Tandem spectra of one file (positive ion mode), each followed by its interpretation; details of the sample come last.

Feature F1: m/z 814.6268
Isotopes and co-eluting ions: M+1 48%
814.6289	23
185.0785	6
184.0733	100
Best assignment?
C46H89NO8P+; most likely C46H88NO8P as [M+H]+. No structure assigned. Likely class: Glycerophospholipids. Confidence 1.00. tR 5.1 min. Energy setting: 20.
Peak assignments: 184.0733 = C5H15NO4P+; 814.6289 = C46H89NO8P+ precursor

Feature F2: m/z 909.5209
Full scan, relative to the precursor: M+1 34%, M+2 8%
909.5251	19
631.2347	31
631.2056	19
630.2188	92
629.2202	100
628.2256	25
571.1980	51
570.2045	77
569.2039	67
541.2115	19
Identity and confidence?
No confident match or formula. tR 4.8 min. Energy setting: 20.

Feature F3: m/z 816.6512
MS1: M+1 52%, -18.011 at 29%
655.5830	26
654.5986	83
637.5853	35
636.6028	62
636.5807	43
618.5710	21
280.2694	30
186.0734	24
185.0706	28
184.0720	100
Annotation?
PC 38:1, C46H90NO8P, [M+H]+; phosphatidylcholine by its class-specific fragments. tR 4.9 min. Energy setting: 20.
Peak assignments: 184.0720 = C5H15NO4P+; 636.6028 = C44H78NO+; 654.5986 = C40H81NO3P+

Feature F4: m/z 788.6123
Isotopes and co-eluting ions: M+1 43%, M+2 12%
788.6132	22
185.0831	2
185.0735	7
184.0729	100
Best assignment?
Lipid: PC 36:1 (C44H86NO8P, [M+H]+). tR 5.0 min. Energy setting: 20.
Peak assignments: 184.0729 = C5H15NO4P+; 788.6132 = C44H87NO8P+ precursor

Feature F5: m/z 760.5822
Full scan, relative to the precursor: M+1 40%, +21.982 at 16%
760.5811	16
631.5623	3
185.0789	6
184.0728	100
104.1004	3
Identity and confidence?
PC 34:1, C42H82NO8P, [M+H]+; phosphatidylcholine by its class-specific fragments. tR 4.8 min. Energy setting: 20.
Peak assignments: 184.0728 = C5H15NO4P+; 760.5811 = C42H83NO8P+ precursor

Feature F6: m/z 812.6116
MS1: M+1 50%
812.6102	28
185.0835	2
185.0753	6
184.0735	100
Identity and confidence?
Level 3: PC 38:3 | C46H86NO8P | [M+H]+. tR 4.9 min. Energy setting: 20.
Peak assignments: 184.0735 = C5H15NO4P+; 812.6102 = C46H87NO8P+ precursor

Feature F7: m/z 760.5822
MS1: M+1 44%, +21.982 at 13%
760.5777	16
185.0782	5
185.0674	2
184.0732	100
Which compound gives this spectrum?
C42H83NO8P+; most likely C42H82NO8P as [M+H]+. No structure assigned. Confidence 0.96. tR 4.7 min. Energy setting: 20.
Peak assignments: 184.0732 = C5H15NO4P+; 760.5777 = C42H83NO8P+ precursor

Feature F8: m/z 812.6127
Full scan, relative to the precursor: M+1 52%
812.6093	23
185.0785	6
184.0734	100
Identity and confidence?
C46H87NO8P+; most likely C46H86NO8P as [M+H]+. No structure assigned. Confidence 0.99. tR 4.8 min. Energy setting: 20.
Peak assignments: 184.0734 = C5H15NO4P+; 812.6093 = C46H87NO8P+ precursor

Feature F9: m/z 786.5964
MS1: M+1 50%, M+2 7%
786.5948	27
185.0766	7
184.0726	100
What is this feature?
Ion formula C44H85NO8P+; adduct and structure open. Confidence 1.00. tR 4.8 min. Energy setting: 20.
Peak assignments: 184.0726 = C5H15NO4P+; 786.5948 = C44H85NO8P+ precursor

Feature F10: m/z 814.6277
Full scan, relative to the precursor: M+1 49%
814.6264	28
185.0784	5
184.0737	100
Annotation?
C46H89NO8P+; most likely C46H88NO8P as [M+H]+. No structure assigned. Confidence 1.00. tR 5.1 min. Energy setting: 20.

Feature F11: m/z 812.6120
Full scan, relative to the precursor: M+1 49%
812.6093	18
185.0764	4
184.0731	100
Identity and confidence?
C46H87NO8P+; most likely C46H86NO8P as [M+H]+. No structure assigned. Likely class: Glycerophospholipids. Confidence 0.99. tR 5.0 min. Energy setting: 20.
Peak assignments: 184.0731 = C5H15NO4P+; 812.6093 = C46H87NO8P+ precursor

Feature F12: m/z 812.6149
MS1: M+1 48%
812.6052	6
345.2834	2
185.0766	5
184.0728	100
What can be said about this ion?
[M+H]+ of PC 38:3, C46H86NO8P (rule-based lipid annotation). Sum composition; the individual chains are not resolved. tR 5.0 min. Energy setting: 20.
Peak assignments: 184.0728 = C5H15NO4P+

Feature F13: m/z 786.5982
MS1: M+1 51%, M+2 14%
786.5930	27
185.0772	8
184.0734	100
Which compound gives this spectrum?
Ion formula C44H85NO8P+; adduct and structure open. Likely class: Glycerophospholipids. Confidence 1.00. tR 4.7 min. Energy setting: 20.
Peak assignments: 184.0734 = C5H15NO4P+; 786.5930 = C44H85NO8P+ precursor

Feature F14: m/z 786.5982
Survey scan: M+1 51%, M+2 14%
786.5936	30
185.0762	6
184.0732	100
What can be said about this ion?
Lipid: PC 36:2 (C44H84NO8P, [M+H]+). tR 4.7 min. Energy setting: 20.
Peak assignments: 184.0732 = C5H15NO4P+; 786.5936 = C44H85NO8P+ precursor

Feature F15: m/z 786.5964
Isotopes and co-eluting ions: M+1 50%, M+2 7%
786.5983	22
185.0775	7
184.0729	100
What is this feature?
Ion formula C44H85NO8P+; adduct and structure open. Likely class: Glycerophospholipids. Confidence 1.00. tR 4.8 min. Energy setting: 20.
Peak assignments: 184.0729 = C5H15NO4P+; 786.5983 = C44H85NO8P+ precursor

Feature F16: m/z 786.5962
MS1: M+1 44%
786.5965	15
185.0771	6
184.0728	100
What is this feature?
Ion formula C44H85NO8P+; adduct and structure open. Likely class: Glycerophospholipids. Confidence 1.00. tR 4.9 min. Energy setting: 20.
Peak assignments: 184.0728 = C5H15NO4P+; 786.5965 = C44H85NO8P+ precursor

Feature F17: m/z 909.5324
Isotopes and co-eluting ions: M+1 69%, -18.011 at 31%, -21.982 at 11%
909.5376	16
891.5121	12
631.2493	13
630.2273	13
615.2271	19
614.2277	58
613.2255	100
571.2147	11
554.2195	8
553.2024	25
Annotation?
Unknown. tR 5.1 min. Energy setting: 20.

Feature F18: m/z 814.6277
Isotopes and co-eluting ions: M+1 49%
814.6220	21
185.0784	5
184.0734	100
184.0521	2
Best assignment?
C46H89NO8P+; most likely C46H88NO8P as [M+H]+. No structure assigned. Confidence 0.99. tR 5.1 min. Energy setting: 20.
Peak assignments: 184.0734 = C5H15NO4P+

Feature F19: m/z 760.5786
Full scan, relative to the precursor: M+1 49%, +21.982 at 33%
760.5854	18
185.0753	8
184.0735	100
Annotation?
C42H83NO8P+; most likely C42H82NO8P as [M+H]+. No structure assigned. Likely class: Glycerophospholipids. Confidence 0.96. tR 4.9 min. Energy setting: 20.
Peak assignments: 184.0735 = C5H15NO4P+; 760.5854 = C42H83NO8P+ precursor

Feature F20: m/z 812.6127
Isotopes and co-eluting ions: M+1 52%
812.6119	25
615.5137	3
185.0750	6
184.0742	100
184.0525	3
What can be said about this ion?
phosphatidylcholine; PC 38:3; C46H86NO8P; [M+H]+. Sum composition; the individual chains are not resolved. tR 4.8 min. Energy setting: 20.

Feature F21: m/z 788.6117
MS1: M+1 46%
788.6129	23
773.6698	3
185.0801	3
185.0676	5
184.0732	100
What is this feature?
PC 36:1, C44H86NO8P, [M+H]+; phosphatidylcholine by its class-specific fragments. Sum composition; the individual chains are not resolved. tR 5.0 min. Energy setting: 20.
Peak assignments: 184.0732 = C5H15NO4P+; 788.6129 = C44H87NO8P+ precursor

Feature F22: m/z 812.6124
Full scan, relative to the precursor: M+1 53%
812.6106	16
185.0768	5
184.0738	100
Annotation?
C46H87NO8P+; most likely C46H86NO8P as [M+H]+. No structure assigned. Confidence 0.94. tR 5.0 min. Energy setting: 20.

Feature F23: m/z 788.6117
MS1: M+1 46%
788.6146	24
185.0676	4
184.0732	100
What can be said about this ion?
PC 36:1, C44H86NO8P, [M+H]+; phosphatidylcholine by its class-specific fragments. tR 5.1 min. Energy setting: 20.
Peak assignments: 184.0732 = C5H15NO4P+; 788.6146 = C44H87NO8P+ precursor

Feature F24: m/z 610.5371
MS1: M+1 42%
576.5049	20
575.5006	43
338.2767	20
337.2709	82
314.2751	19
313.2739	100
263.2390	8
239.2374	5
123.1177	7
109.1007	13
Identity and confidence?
Ion formula C37H72NO5+; adduct and structure open. Confidence 1.00. tR 5.1 min. Energy setting: 20.
Peak assignments: 109.1007 = C8H13+; 123.1177 = C9H15+; 239.2374 = C16H31O+; 263.2390 = C18H31O+; 313.2739 = C19H37O3+; 337.2709 = C21H37O3+; 575.5006 = C37H67O4+ loss of H2O + NH3

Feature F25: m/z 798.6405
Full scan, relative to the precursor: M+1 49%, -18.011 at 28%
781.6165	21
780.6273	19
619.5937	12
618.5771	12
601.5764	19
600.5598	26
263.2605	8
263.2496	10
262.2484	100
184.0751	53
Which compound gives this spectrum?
Level 3: PC O-38:3 | C46H88NO7P | [M+H]+. tR 5.0 min. Energy setting: 20.
Peak assignments: 780.6273 = C46H87NO6P+ loss of H2O; 781.6165 = C46H86O7P+ loss of NH3

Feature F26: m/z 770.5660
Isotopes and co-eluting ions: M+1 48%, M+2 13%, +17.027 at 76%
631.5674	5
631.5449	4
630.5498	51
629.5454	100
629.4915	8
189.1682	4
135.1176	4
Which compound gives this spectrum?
Level 3: PE 38:3 | C43H80NO8P | [M+H]+. Only the total of carbons and double bonds is known. tR 4.8 min. Energy setting: 20.
Peak assignments: 135.1176 = C10H15+; 629.4915 = C36H70O6P+; 631.5674 = C41H75O4+

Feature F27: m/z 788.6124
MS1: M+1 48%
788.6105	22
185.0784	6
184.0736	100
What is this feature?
phosphatidylcholine; PC 36:1; C44H86NO8P; [M+H]+. tR 5.0 min. Energy setting: 20.

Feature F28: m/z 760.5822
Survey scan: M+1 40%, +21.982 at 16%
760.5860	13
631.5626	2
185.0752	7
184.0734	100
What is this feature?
PC 34:1, C42H82NO8P, [M+H]+; phosphatidylcholine by its class-specific fragments. tR 4.8 min. Energy setting: 20.
Peak assignments: 184.0734 = C5H15NO4P+; 760.5860 = C42H83NO8P+ precursor

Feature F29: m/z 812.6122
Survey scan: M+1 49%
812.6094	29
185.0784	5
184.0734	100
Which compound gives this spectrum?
C46H87NO8P+; most likely C46H86NO8P as [M+H]+. No structure assigned. Confidence 0.99. tR 4.8 min. Energy setting: 20.
Peak assignments: 184.0734 = C5H15NO4P+; 812.6094 = C46H87NO8P+ precursor

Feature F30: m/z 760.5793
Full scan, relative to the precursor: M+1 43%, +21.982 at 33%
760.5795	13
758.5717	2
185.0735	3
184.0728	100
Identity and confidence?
C42H83NO8P+; most likely C42H82NO8P as [M+H]+. No structure assigned. Confidence 0.96. tR 5.0 min. Energy setting: 20.
Peak assignments: 184.0728 = C5H15NO4P+; 760.5795 = C42H83NO8P+ precursor

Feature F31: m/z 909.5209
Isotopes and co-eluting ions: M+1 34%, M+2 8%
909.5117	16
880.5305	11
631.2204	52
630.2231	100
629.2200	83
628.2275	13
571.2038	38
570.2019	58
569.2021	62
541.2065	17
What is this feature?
Unassigned. tR 4.7 min. Energy setting: 20.

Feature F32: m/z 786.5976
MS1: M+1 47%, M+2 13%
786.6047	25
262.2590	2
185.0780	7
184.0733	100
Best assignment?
Level 3: PC 36:2 | C44H84NO8P | [M+H]+. tR 4.8 min. Energy setting: 20.
Peak assignments: 184.0733 = C5H15NO4P+; 786.6047 = C44H85NO8P+ precursor

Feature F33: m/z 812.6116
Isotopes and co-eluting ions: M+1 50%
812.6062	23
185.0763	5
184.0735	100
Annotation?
Lipid PC 38:3 (C46H86NO8P, [M+H]+); chains and positions are not fixed. Confidence 0.94. tR 4.9 min. Energy setting: 20.
Peak assignments: 184.0735 = C5H15NO4P+

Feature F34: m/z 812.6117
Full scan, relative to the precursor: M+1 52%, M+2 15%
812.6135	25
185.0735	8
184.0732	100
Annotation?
C46H87NO8P+; most likely C46H86NO8P as [M+H]+. No structure assigned. Likely class: Glycerophospholipids. Confidence 0.99. tR 4.9 min. Energy setting: 20.
Peak assignments: 184.0732 = C5H15NO4P+; 812.6135 = C46H87NO8P+ precursor

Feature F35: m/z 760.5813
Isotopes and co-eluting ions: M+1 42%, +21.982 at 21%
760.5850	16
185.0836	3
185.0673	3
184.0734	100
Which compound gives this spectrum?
phosphatidylcholine; PC 34:1; C42H82NO8P; [M+H]+. tR 4.9 min. Energy setting: 20.
Peak assignments: 184.0734 = C5H15NO4P+; 760.5850 = C42H83NO8P+ precursor

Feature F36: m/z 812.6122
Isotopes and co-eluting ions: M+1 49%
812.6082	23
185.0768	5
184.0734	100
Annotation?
C46H87NO8P+; most likely C46H86NO8P as [M+H]+. No structure assigned. Likely class: Glycerophospholipids. Confidence 0.99. tR 4.8 min. Energy setting: 20.
Peak assignments: 184.0734 = C5H15NO4P+; 812.6082 = C46H87NO8P+ precursor

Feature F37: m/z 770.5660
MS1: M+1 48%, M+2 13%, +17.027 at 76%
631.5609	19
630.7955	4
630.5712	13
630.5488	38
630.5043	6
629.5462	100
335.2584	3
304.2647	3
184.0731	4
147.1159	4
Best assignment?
[M+H]+ of PE 38:3, C43H80NO8P (rule-based lipid annotation). Only the total of carbons and double bonds is known. tR 4.8 min. Energy setting: 20.
Peak assignments: 630.5043 = C39H68NO5+

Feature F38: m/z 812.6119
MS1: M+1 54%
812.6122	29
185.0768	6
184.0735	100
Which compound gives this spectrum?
C46H87NO8P+; most likely C46H86NO8P as [M+H]+. No structure assigned. Likely class: Glycerophospholipids. Confidence 0.99. tR 4.8 min. Energy setting: 20.
Peak assignments: 184.0735 = C5H15NO4P+; 812.6122 = C46H87NO8P+ precursor

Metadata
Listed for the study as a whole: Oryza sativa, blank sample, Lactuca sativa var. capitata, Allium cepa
Acquired on: Waters Xevo G2 Q-Tof
Run details: growth med: soil (promix and vermiculite); organism: Sesamum indicum; tissue: leaf, stem
Title: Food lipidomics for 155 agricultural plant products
